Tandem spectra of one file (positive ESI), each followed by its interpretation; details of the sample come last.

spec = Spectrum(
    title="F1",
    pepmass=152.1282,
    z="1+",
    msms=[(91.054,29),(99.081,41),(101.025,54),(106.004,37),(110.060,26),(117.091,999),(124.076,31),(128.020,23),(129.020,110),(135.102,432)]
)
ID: C6H18NO3+; most likely C6H14O3 as [M+NH4]+. No structure assigned. (p = 0.97). tR 2.1 min.
Candidates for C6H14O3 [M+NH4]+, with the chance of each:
Trimethylolpropane, CCC(CO)(CO)CO 0.25
1,1'-oxydi-2-propanol, CC(O)COCC(C)O 0.13
3-(3-hydroxypropoxy)propan-1-ol, OCCCOCCCO 0.03
not listed 0.59
Peak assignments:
135.102: C6H15O3+ loss of NH3
117.091: C6H13O2+ loss of H2O + NH3
99.081: C6H11O+ loss of 2 H2O + NH3

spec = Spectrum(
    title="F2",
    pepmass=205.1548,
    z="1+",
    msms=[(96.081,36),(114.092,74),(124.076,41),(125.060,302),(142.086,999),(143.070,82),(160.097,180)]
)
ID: Ion formula C9H21N2O3+; adduct and structure open. (p = 1.00). tR 2.1 min.
Peak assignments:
160.097: C7H14NO3+ loss of C2H7N
142.086: C7H12NO2+ loss of C2H9NO
124.076: C7H10NO+ loss of C2H11NO2
114.092: C6H12NO+ loss of C3H9NO2

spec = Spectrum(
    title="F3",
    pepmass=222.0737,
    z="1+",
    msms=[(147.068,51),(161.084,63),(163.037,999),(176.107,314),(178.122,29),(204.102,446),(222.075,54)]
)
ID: Ion formula C9H13NNaO4+; adduct and structure open. Another ion of the same compound would help confirm this. (p = 0.98). tR 2.5 min.
Peak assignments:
222.075: C9H13NNaO4+ (precursor)
163.037: C7H8NaO3+ loss of C2H5NO

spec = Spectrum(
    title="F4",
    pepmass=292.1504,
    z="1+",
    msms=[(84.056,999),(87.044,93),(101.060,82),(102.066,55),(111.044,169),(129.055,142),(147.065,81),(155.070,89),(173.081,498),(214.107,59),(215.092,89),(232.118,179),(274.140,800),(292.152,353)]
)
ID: Tentative composition C11H22N3O6+. (p = 0.81). tR 2.5 min.
Peak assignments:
292.152: C11H22N3O6+ (precursor)
274.140: C11H20N3O5+ loss of H2O
232.118: C10H18NO5+ loss of CH4N2O
215.092: C10H15O5+ loss of CH7N3O
214.107: C10H16NO4+ loss of CH6N2O2
173.081: C8H13O4+ loss of C3H9N3O2
155.070: C8H11O3+ loss of C3H11N3O3
147.065: C6H11O4+ loss of C5H11N3O2
129.055: C6H9O3+ loss of C5H13N3O3
111.044: C6H7O2+ loss of C5H15N3O4
102.066: C3H8N3O+ loss of C8H14O5
101.060: C5H9O2+ loss of C6H13N3O4
87.044: C4H7O2+
84.056: C3H6N3+

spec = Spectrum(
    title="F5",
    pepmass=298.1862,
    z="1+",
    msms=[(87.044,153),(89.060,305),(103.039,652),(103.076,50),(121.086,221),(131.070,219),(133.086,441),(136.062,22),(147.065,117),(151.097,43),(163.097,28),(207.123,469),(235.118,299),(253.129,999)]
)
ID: C12H28NO7+; most likely C12H24O7 as [M+NH4]+. No structure assigned. Likely class: Carboxylic acids and derivatives. (p = 0.97). tR 2.6 min.
Candidates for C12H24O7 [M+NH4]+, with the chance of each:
CCOC(=O)COCCOCCOCCOCCO 0.48
not listed 0.52
Peak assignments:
253.129: C10H21O7+ loss of C2H7N
235.118: C10H19O6+ loss of C2H9NO
207.123: C9H19O5+ loss of C3H9NO2
151.097: C6H15O4+ loss of C6H13NO3
147.065: C6H11O4+ loss of C6H17NO3
133.086: C6H13O3+ loss of C6H15NO4
131.070: C6H11O3+ loss of C6H17NO4
121.086: C5H13O3+ loss of C7H15NO4
103.076: C5H11O2+ loss of C7H17NO5
103.039: C4H7O3+ loss of C8H21NO4
89.060: C4H9O2+
87.044: C4H7O2+

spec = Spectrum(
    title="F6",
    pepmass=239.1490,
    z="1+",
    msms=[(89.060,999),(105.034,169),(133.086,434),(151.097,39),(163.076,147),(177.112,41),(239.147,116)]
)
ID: Ion formula C10H23O6+; adduct and structure open. Likely class: Organooxygen compounds. May be an in-source fragment. (p = 1.00). tR 2.6 min.
Peak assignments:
239.147: C10H23O6+ (precursor)
177.112: C8H17O4+ loss of C2H6O2
133.086: C6H13O3+ loss of C4H10O3
105.034: C7H5O+ loss of C3H18O5
89.060: C4H9O2+ loss of C6H14O4

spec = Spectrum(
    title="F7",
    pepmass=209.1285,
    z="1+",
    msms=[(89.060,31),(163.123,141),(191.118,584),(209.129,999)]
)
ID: Ion formula C11H17N2O2+; adduct and structure open. (p = 0.99). tR 2.7 min.
Peak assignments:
209.129: C11H17N2O2+ (precursor)
191.118: C11H15N2O+ loss of H2O
163.123: C10H15N2+ loss of CH2O2

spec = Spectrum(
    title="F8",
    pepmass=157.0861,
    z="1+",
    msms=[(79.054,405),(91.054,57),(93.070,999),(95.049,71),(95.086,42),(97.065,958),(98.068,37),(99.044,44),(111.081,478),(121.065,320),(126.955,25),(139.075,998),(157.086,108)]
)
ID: Ion formula C8H13O3+; adduct and structure open. (p = 1.00). tR 2.9 min.
Peak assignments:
157.086: C8H13O3+ (precursor)
139.075: C8H11O2+ loss of H2O
121.065: C8H9O+ loss of 2 H2O
111.081: C7H11O+ loss of CH2O2
99.044: C5H7O2+ loss of C3H6O
97.065: C6H9O+ loss of C2H4O2
95.086: C7H11+ loss of CH2O3
95.049: C6H7O+ loss of C2H6O2
93.070: C7H9+ loss of CH2O2 + H2O
91.054: C7H7+ loss of CH6O3
79.054: C6H7+ loss of C2H6O3

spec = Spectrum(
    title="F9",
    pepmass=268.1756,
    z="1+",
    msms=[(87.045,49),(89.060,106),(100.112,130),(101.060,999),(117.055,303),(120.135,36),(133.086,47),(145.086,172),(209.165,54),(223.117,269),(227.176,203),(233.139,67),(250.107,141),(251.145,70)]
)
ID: C11H26NO6+; most likely C11H22O6 as [M+NH4]+. No structure assigned. (p = 0.95). tR 2.9 min.
Peak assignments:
233.139: C11H21O5+ loss of H2O + NH3
223.117: C9H19O6+ loss of C2H7N
145.086: C7H13O3+ loss of C4H13NO3
133.086: C6H13O3+ loss of C5H13NO3
117.055: C5H9O3+ loss of C6H17NO3
101.060: C5H9O2+ loss of C6H17NO4
89.060: C4H9O2+ loss of C7H17NO4
87.045: C4H7O2+ loss of C7H19NO4

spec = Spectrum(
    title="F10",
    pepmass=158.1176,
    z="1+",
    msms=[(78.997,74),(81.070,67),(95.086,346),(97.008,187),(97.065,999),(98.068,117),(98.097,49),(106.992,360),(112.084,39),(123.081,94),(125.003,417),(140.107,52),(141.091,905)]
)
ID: Ion formula C8H16NO2+; adduct and structure open. (p = 1.00). tR 3.0 min.
Peak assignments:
141.091: C8H13O2+ loss of NH3
140.107: C8H14NO+ loss of H2O
123.081: C8H11O+ loss of H2O + NH3
98.097: C6H12N+ loss of C2H4O2
97.065: C6H9O+ loss of C2H7NO
95.086: C7H11+ loss of CH5NO2
81.070: C6H9+ loss of C2H7NO2

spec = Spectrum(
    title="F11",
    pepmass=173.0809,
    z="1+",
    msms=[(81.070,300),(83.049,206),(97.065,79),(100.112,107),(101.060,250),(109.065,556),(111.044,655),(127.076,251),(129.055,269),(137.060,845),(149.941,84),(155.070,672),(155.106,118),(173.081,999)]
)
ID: Ion formula C8H13O4+; adduct and structure open. (p = 1.00). tR 3.1 min.
Peak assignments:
173.081: C8H13O4+ (precursor)
155.070: C8H11O3+ loss of H2O
137.060: C8H9O2+ loss of 2 H2O
129.055: C6H9O3+ loss of C2H4O
127.076: C7H11O2+ loss of CH2O2
111.044: C6H7O2+ loss of C2H6O2
109.065: C7H9O+ loss of CH2O2 + H2O
101.060: C5H9O2+ loss of C3H4O2
97.065: C6H9O+ loss of C2H4O3
83.049: C5H7O+ loss of C3H6O3
81.070: C6H9+ loss of C2H4O4

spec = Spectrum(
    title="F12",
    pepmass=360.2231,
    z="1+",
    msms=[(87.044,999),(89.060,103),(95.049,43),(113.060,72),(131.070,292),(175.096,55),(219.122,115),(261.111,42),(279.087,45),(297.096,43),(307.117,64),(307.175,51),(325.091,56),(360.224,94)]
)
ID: Ion formula C14H34NO9+; adduct and structure open. Another ion of the same compound would help confirm this. (p = 0.93). tR 3.1 min.
Peak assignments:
360.224: C14H34NO9+ (precursor)
307.175: C14H27O7+ loss of 2 H2O + NH3
175.096: C8H15O4+ loss of C6H19NO5
131.070: C6H11O3+
113.060: C6H9O2+
95.049: C6H7O+
89.060: C4H9O2+
87.044: C4H7O2+

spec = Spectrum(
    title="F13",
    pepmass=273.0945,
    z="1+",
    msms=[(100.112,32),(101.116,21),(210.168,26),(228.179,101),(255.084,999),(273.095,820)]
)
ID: C10H18NaO7+; most likely C10H18O7 as [M+Na]+. No structure assigned. Another ion of the same compound would help confirm this. (p = 0.93). tR 3.1 min.
Peak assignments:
273.095: C10H18NaO7+ (precursor)
255.084: C10H16NaO6+ loss of H2O

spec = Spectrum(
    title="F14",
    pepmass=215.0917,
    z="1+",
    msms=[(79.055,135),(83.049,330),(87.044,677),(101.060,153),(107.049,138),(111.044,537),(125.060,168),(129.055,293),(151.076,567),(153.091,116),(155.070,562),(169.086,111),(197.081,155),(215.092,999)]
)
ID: Ion formula C10H15O5+; adduct and structure open. (p = 1.00). tR 3.2 min.
Peak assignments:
215.092: C10H15O5+ (precursor)
197.081: C10H13O4+ loss of H2O
169.086: C9H13O3+ loss of CH2O2
155.070: C8H11O3+ loss of C2H4O2
153.091: C9H13O2+ loss of CH2O3
151.076: C9H11O2+ loss of CH2O2 + H2O
129.055: C6H9O3+ loss of C4H6O2
125.060: C7H9O2+ loss of C3H6O3
111.044: C6H7O2+ loss of C4H8O3
107.049: C7H7O+ loss of C3H8O4
101.060: C5H9O2+ loss of C5H6O3
87.044: C4H7O2+ loss of C6H8O3
83.049: C5H7O+ loss of C5H8O4
79.055: C6H7+ loss of C4H8O5

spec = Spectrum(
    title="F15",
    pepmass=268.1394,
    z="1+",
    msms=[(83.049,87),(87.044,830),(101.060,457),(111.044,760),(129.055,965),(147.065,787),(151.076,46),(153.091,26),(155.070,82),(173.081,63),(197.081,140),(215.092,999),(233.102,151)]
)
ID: C10H22NO7+; most likely C10H18O7 as [M+NH4]+. No structure assigned. (p = 1.00). tR 3.2 min.
Candidates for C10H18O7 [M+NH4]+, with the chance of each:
O=C(O)CCCCC(=O)OCC(O)C(O)CO (in silico) 0.10
not listed 0.90
Peak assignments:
233.102: C10H17O6+ loss of H2O + NH3
215.092: C10H15O5+ loss of 2 H2O + NH3
197.081: C10H13O4+ loss of H9NO3
173.081: C8H13O4+ loss of C2H9NO3
155.070: C8H11O3+ loss of C2H11NO4
151.076: C9H11O2+ loss of CH11NO5
147.065: C6H11O4+ loss of C4H11NO3
129.055: C6H9O3+ loss of C4H13NO4
111.044: C6H7O2+ loss of C4H15NO5
101.060: C5H9O2+ loss of C5H13NO5
87.044: C4H7O2+ loss of C6H15NO5
83.049: C5H7O+ loss of C5H15NO6

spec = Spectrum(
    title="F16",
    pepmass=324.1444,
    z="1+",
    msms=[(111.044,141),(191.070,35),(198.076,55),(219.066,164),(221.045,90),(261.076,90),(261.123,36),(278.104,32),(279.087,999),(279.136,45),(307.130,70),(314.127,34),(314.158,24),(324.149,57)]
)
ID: Tentative composition C16H22NO6+. (p = 0.83). tR 3.3 min.
Peak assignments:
279.087: C14H15O6+ loss of C2H7N
261.076: C14H13O5+ loss of C2H9NO
221.045: C11H9O5+ loss of C5H13NO
219.066: C12H11O4+ loss of C4H11NO2
198.076: C9H12NO4+ loss of C7H10O2
111.044: C6H7O2+

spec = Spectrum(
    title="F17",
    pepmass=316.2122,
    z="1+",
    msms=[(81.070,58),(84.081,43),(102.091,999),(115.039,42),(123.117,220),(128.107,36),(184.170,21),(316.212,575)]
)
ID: C16H30NO5+; most likely C16H29NO5 as [M+H]+. No structure assigned. Likely class: Fatty Acyls. (p = 0.91). tR 3.3 min.
Candidates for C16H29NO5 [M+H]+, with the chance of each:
COC(=O)CCC(=O)OCCN1C(C)(C)CC(O)CC1(C)C 0.11
CC1(C)CC(OC(=O)CCCC(=O)O)CC(C)(C)N1CCO (in silico) 0.03
COC(=O)CCC(=O)OC1CC(C)(C)N(CCO)C(C)(C)C1 (in silico) 0.03
not listed 0.83
Peak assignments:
316.212: C16H30NO5+ (precursor)
123.117: C9H15+ loss of C7H15NO5
115.039: C5H7O3+
102.091: C5H12NO+
84.081: C5H10N+
81.070: C6H9+

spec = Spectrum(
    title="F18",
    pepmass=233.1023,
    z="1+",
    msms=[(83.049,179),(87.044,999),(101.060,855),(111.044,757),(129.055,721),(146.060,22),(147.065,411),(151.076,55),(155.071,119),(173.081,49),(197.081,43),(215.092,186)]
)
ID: Ion formula C10H17O6+; adduct and structure open. (p = 1.00). tR 3.4 min.
Peak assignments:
215.092: C10H15O5+ loss of H2O
197.081: C10H13O4+ loss of 2 H2O
173.081: C8H13O4+ loss of C2H4O2
155.071: C8H11O3+ loss of C2H6O3
151.076: C9H11O2+ loss of CH6O4
147.065: C6H11O4+ loss of C4H6O2
129.055: C6H9O3+ loss of C4H8O3
111.044: C6H7O2+ loss of C4H10O4
101.060: C5H9O2+ loss of C5H8O4
87.044: C4H7O2+ loss of C6H10O4
83.049: C5H7O+ loss of C5H10O5

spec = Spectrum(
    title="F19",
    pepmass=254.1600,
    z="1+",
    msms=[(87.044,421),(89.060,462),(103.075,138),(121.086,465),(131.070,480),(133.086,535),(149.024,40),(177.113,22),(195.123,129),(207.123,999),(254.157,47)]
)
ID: Ion formula C10H24NO6+; adduct and structure open. (p = 0.99). tR 3.4 min.
Peak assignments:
254.157: C10H24NO6+ (precursor)
207.123: C9H19O5+ loss of CH5NO
195.123: C8H19O5+ loss of C2H5NO
133.086: C6H13O3+ loss of C4H11NO3
131.070: C6H11O3+ loss of C4H13NO3
121.086: C5H13O3+ loss of C5H11NO3
103.075: C5H11O2+ loss of C5H13NO4
89.060: C4H9O2+ loss of C6H15NO4
87.044: C4H7O2+ loss of C6H17NO4

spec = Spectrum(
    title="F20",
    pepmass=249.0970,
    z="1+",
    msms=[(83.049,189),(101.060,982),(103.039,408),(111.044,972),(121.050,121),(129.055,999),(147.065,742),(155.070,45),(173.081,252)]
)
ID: C10H17O7+; most likely C10H16O7 as [M+H]+. No structure assigned. (p = 0.99). tR 3.8 min.
Candidates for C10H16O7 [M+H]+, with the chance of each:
6-[2-(carboxymethoxy)ethoxy]-6-oxohexanoic acid, O=C(O)CCCCC(=O)OCCOCC(=O)O (in silico) 0.18
not listed 0.82
Peak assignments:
173.081: C8H13O4+ loss of C2H4O3
155.070: C8H11O3+ loss of C2H6O4
147.065: C6H11O4+ loss of C4H6O3
129.055: C6H9O3+ loss of C4H8O4
121.050: C4H9O4+ loss of C6H8O3
111.044: C6H7O2+ loss of C4H10O5
103.039: C4H7O3+ loss of C6H10O4
101.060: C5H9O2+ loss of C5H8O5
83.049: C5H7O+ loss of C5H10O6

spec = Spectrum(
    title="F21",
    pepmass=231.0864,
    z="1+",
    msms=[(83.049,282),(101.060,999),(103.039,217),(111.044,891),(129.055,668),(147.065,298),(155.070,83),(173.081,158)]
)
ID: Ion formula C10H15O6+; adduct and structure open. (p = 0.98). tR 3.8 min.
Peak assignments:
173.081: C8H13O4+ loss of C2H2O2
155.070: C8H11O3+ loss of C2H4O3
147.065: C6H11O4+ loss of C4H4O2
129.055: C6H9O3+ loss of C4H6O3
111.044: C6H7O2+ loss of C4H8O4
103.039: C4H7O3+ loss of C6H8O3
101.060: C5H9O2+ loss of C5H6O4
83.049: C5H7O+ loss of C5H8O5

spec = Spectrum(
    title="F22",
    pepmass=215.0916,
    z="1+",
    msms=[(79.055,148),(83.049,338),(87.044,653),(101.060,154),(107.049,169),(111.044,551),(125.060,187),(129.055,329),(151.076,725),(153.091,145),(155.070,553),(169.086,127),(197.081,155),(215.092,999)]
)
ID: Ion formula C10H15O5+; adduct and structure open. (p = 1.00). tR 3.8 min.
Peak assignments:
215.092: C10H15O5+ (precursor)
197.081: C10H13O4+ loss of H2O
169.086: C9H13O3+ loss of CH2O2
155.070: C8H11O3+ loss of C2H4O2
153.091: C9H13O2+ loss of CH2O3
151.076: C9H11O2+ loss of CH2O2 + H2O
129.055: C6H9O3+ loss of C4H6O2
125.060: C7H9O2+ loss of C3H6O3
111.044: C6H7O2+ loss of C4H8O3
107.049: C7H7O+ loss of C3H8O4
101.060: C5H9O2+ loss of C5H6O3
87.044: C4H7O2+ loss of C6H8O3
83.049: C5H7O+ loss of C5H8O4
79.055: C6H7+ loss of C4H8O5

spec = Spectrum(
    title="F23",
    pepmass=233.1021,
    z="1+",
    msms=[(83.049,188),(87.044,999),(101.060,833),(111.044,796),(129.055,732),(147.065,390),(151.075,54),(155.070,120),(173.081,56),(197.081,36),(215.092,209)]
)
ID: C10H17O6+; most likely C10H16O6 as [M+H]+. No structure assigned. (p = 0.95). tR 3.8 min.
Candidates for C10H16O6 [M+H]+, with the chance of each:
6-(3-carboxypropoxy)-6-oxohexanoic acid, O=C(O)CCCCC(=O)OCCCC(=O)O 0.21
3-ethyl-2,2-dihydroxy-1,4-dioxecane-5,10-dione, CCC1OC(=O)CCCCC(=O)OC1(O)O 0.04
2,2-dihydroxy-1,6-dioxacyclododecane-7,12-dione, O=C1CCCCC(=O)OC(O)(O)CCCO1 0.03
not listed 0.72
Peak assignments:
215.092: C10H15O5+ loss of H2O
173.081: C8H13O4+ loss of C2H4O2
155.070: C8H11O3+ loss of C2H6O3
151.075: C9H11O2+ loss of CH6O4
147.065: C6H11O4+ loss of C4H6O2
129.055: C6H9O3+ loss of C4H8O3
111.044: C6H7O2+ loss of C4H10O4
101.060: C5H9O2+ loss of C5H8O4
87.044: C4H7O2+ loss of C6H10O4
83.049: C5H7O+ loss of C5H10O5

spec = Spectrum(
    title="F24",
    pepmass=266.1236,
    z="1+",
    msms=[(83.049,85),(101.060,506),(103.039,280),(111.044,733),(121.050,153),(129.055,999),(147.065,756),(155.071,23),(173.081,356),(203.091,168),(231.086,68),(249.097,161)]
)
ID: Ion formula C10H20NO7+; adduct and structure open. (p = 1.00). tR 3.9 min.
Peak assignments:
249.097: C10H17O7+ loss of NH3
231.086: C10H15O6+ loss of H2O + NH3
203.091: C9H15O5+ loss of CH5NO2
173.081: C8H13O4+ loss of C2H7NO3
147.065: C6H11O4+ loss of C4H9NO3
129.055: C6H9O3+ loss of C4H11NO4
121.050: C4H9O4+ loss of C6H11NO3
111.044: C6H7O2+ loss of C4H13NO5
103.039: C4H7O3+ loss of C6H13NO4
101.060: C5H9O2+ loss of C5H11NO5
83.049: C5H7O+ loss of C5H13NO6

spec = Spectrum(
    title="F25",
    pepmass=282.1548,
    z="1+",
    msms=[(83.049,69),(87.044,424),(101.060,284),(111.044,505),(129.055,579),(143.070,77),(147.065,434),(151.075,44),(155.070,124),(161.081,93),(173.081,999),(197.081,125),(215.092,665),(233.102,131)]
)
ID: C11H24NO7+; most likely C11H20O7 as [M+NH4]+. No structure assigned. (p = 0.99). tR 3.9 min.
Peak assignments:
233.102: C10H17O6+ loss of CH7NO
215.092: C10H15O5+ loss of CH9NO2
197.081: C10H13O4+ loss of CH11NO3
173.081: C8H13O4+ loss of C3H11NO3
161.081: C7H13O4+ loss of C4H11NO3
155.070: C8H11O3+ loss of C3H13NO4
151.075: C9H11O2+ loss of C2H13NO5
147.065: C6H11O4+ loss of C5H13NO3
143.070: C7H11O3+ loss of C4H13NO4
129.055: C6H9O3+ loss of C5H15NO4
111.044: C6H7O2+ loss of C5H17NO5
101.060: C5H9O2+ loss of C6H15NO5
87.044: C4H7O2+ loss of C7H17NO5
83.049: C5H7O+ loss of C6H17NO6

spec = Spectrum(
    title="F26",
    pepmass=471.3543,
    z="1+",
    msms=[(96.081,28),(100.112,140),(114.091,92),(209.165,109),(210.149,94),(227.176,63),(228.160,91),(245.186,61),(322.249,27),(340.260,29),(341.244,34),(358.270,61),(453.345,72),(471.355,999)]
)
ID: C24H47N4O5+; most likely C24H46N4O5 as [M+H]+. No structure assigned. Likely class: Fatty Acyls. (p = 0.97). tR 3.9 min.
Peak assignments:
471.355: C24H47N4O5+ (precursor)
453.345: C24H45N4O4+ loss of H2O
358.270: C18H36N3O4+ loss of C6H11NO
341.244: C18H33N2O4+ loss of C6H14N2O
340.260: C18H34N3O3+ loss of C6H13NO2
322.249: C18H32N3O2+ loss of C6H15NO3
245.186: C12H25N2O3+
228.160: C12H22NO3+
227.176: C12H23N2O2+
210.149: C12H20NO2+
209.165: C12H21N2O+
114.091: C6H12NO+
100.112: C6H14N+
96.081: C6H10N+

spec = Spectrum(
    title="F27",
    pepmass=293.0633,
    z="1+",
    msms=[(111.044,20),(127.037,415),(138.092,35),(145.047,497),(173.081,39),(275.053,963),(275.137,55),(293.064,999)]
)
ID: C12H14NaO7+; most likely C12H14O7 as [M+Na]+. No structure assigned. (p = 0.99). tR 4.0 min.
Peak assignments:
293.064: C12H14NaO7+ (precursor)
275.053: C12H12NaO6+ loss of H2O
173.081: C8H13O4+ loss of C4HNaO3
145.047: C4H10NaO4+ loss of C8H4O3
127.037: C4H8NaO3+ loss of C8H6O4

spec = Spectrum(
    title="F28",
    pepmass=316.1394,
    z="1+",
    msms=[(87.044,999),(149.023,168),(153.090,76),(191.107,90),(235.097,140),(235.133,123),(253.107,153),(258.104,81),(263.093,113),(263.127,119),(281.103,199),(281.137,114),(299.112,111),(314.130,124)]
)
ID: Ion formula C14H22NO7+; adduct and structure open. (p = 0.93). tR 4.0 min.
Peak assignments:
281.103: C14H17O6+ loss of H2O + NH3
253.107: C13H17O5+ loss of CH5NO2
235.097: C13H15O4+ loss of CH7NO3
191.107: C12H15O2+ loss of C2H7NO5
149.023: C8H5O3+ loss of C6H17NO4
87.044: C4H7O2+

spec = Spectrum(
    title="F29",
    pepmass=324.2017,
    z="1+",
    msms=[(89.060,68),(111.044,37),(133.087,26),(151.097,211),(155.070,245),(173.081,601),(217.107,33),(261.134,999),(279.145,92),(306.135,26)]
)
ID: C14H30NO7+; most likely C14H26O7 as [M+NH4]+. No structure assigned. (p = 0.96). tR 4.0 min.
Candidates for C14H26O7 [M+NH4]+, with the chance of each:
6-[2-[2-(2-ethoxyethoxy)ethoxy]ethoxy]-6-oxohexanoic acid, CCOCCOCCOCCOC(=O)CCCCC(=O)O 0.14
CCOC(=O)CCCCC(=O)OCCOCCOCCO (in silico) 0.05
not listed 0.81
Peak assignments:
279.145: C12H23O7+ loss of C2H7N
261.134: C12H21O6+ loss of C2H9NO
173.081: C8H13O4+ loss of C6H17NO3
155.070: C8H11O3+ loss of C6H19NO4
151.097: C6H15O4+ loss of C8H15NO3
89.060: C4H9O2+

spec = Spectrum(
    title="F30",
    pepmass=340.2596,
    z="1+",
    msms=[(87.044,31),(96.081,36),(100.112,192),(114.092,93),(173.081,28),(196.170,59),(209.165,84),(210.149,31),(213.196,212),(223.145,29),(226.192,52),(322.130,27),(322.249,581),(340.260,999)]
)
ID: C18H34N3O3+; most likely C18H33N3O3 as [M+H]+. No structure assigned. (p = 0.91). tR 4.0 min.
Candidates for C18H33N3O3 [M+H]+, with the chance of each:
O=C1CCCCCNC(=O)CCCCC(=O)NCCCCCCN1 (in silico) 0.17
O=C1CCCCCNC(=O)CCCCCNC(=O)CCCCCN1 0.12
not listed 0.71
Peak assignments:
340.260: C18H34N3O3+ (precursor)
322.249: C18H32N3O2+ loss of H2O
226.192: C12H24N3O+ loss of C6H10O2
223.145: C12H19N2O2+ loss of C6H15NO
213.196: C12H25N2O+ loss of C6H9NO2
210.149: C12H20NO2+ loss of C6H14N2O
209.165: C12H21N2O+ loss of C6H13NO2
196.170: C12H22NO+ loss of C6H12N2O2
114.092: C6H12NO+
100.112: C6H14N+
96.081: C6H10N+
87.044: C4H7O2+

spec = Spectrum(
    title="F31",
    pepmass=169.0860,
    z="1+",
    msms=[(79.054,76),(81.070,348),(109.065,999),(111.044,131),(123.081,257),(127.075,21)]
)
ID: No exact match. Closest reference: Vanylglycol, COc1cc(C(O)CO)ccc1O ([M+H-H2O]+ 167.0703), shifted by +2.0157 (+H2). (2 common, 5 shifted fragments) Ion formula C9H13O3+. The scaffold is a hypothesis. tR 4.2 min.
Peak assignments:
127.075: C7H11O2+ loss of C2H2O
123.081: C8H11O+ loss of CH2O2
111.044: C6H7O2+ loss of C3H6O
109.065: C7H9O+ loss of C2H4O2
81.070: C6H9+ loss of C3H4O3
79.054: C6H7+ loss of C3H6O3

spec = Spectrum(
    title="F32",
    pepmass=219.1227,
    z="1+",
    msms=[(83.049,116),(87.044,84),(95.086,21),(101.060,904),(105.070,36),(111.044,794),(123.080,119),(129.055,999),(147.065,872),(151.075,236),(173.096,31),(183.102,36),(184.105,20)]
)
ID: C10H19O5+; most likely C10H18O5 as [M+H]+. No structure assigned. (p = 0.97). tR 4.3 min.
Peak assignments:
151.075: C9H11O2+ loss of CH8O3
147.065: C6H11O4+ loss of C4H8O
129.055: C6H9O3+ loss of C4H10O2
123.080: C8H11O+ loss of C2H8O4
111.044: C6H7O2+ loss of C4H12O3
101.060: C5H9O2+ loss of C5H10O3
87.044: C4H7O2+ loss of C6H12O3
83.049: C5H7O+ loss of C5H12O4

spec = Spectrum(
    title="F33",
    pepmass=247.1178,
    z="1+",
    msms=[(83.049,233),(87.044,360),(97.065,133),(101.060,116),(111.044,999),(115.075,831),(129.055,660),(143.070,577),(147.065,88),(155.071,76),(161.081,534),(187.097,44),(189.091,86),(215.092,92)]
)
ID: C11H19O6+; most likely C11H18O6 as [M+H]+. No structure assigned. (p = 0.91). tR 4.4 min.
Peak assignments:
215.092: C10H15O5+ loss of CH4O
187.097: C9H15O4+ loss of C2H4O2
161.081: C7H13O4+ loss of C4H6O2
155.071: C8H11O3+ loss of C3H8O3
147.065: C6H11O4+ loss of C5H8O2
143.070: C7H11O3+ loss of C4H8O3
129.055: C6H9O3+ loss of C5H10O3
115.075: C6H11O2+ loss of C5H8O4
111.044: C6H7O2+ loss of C5H12O4
101.060: C5H9O2+ loss of C6H10O4
97.065: C6H9O+ loss of C5H10O5
87.044: C4H7O2+ loss of C7H12O4
83.049: C5H7O+ loss of C6H12O5

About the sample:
Source given for the study: environmental samples
Mass spectrometer: Q Exactive
Sample: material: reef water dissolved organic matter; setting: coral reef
Title: Moorea2021 Diel PearlJam Recharge
